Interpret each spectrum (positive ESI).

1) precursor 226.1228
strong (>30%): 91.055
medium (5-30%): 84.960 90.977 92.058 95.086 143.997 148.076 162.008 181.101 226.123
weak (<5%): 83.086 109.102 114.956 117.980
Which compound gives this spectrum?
Composition C15H16NO+; not identified further. Confidence 0.94. RT 4.4 min.
Annotated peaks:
83.086: C6H11+
91.055: C7H7+
95.086: C7H11+
148.076: C9H10NO+
181.101: C14H13+
226.123: precursor

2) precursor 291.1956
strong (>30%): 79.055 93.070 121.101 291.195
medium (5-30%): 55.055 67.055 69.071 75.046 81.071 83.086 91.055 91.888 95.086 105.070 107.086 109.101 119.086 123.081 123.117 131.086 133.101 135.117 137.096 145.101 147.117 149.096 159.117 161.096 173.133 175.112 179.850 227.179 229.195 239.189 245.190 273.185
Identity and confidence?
Level 3: related to FA 18:4;O, with -H2 (-2.0157 Da). Formula C18H26O3, [M+H]+. The formula is firmer than the structure. RT 4.4 min.
Annotated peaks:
55.055: C4H7+
67.055: C5H7+
69.071: C5H9+
79.055: C6H7+
81.071: C6H9+
83.086: C6H11+
91.055: C7H7+
93.070: C7H9+
95.086: C7H11+
105.070: C8H9+
107.086: C8H11+
109.101: C8H13+
119.086: C9H11+
121.101: C9H13+
123.081: C8H11O+
123.117: C9H15+
131.086: C10H11+
133.101: C10H13+
135.117: C10H15+
137.096: C9H13O+
145.101: C11H13+
147.117: C11H15+
149.096: C10H13O+
159.117: C12H15+
161.096: C11H13O+
173.133: C13H17+
175.112: C12H15O+
227.179: C17H23+
273.185: C18H25O2+
291.195: precursor

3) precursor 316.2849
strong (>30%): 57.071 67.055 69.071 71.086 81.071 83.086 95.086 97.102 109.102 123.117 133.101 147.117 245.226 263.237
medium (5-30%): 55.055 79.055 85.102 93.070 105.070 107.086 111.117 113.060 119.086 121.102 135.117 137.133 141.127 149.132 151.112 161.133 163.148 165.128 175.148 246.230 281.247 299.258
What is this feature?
Level 3: related to the [M+NH4]+ ion of Neodihydroprotolichesterinic acid, CC1C(=O)OC(CCCCCCCCCC(C)(C)C)C1C(=O)O, with -CO (-27.9949 Da). So [M+NH4]+ of C18H34O3. The scaffold is a hypothesis. RT 4.6 min.
Annotated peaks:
55.055: C4H7+
57.071: C4H9+
67.055: C5H7+
69.071: C5H9+
71.086: C5H11+
81.071: C6H9+
83.086: C6H11+
85.102: C6H13+
93.070: C7H9+
95.086: C7H11+
97.102: C7H13+
105.070: C8H9+
107.086: C8H11+
109.102: C8H13+
111.117: C8H15+
119.086: C9H11+
121.102: C9H13+
123.117: C9H15+
133.101: C10H13+
135.117: C10H15+
137.133: C10H17+
147.117: C11H15+
149.132: C11H17+
151.112: C10H15O+
161.133: C12H17+
163.148: C12H19+
245.226: C18H29+
263.237: C18H31O+
281.247: C18H33O2+

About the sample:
Source: Homo sapiens
Mass spectrometer: Q Exactive
Study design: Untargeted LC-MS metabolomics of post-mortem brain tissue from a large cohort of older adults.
Material: brain tissue
Project: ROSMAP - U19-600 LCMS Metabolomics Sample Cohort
Keywords: brain
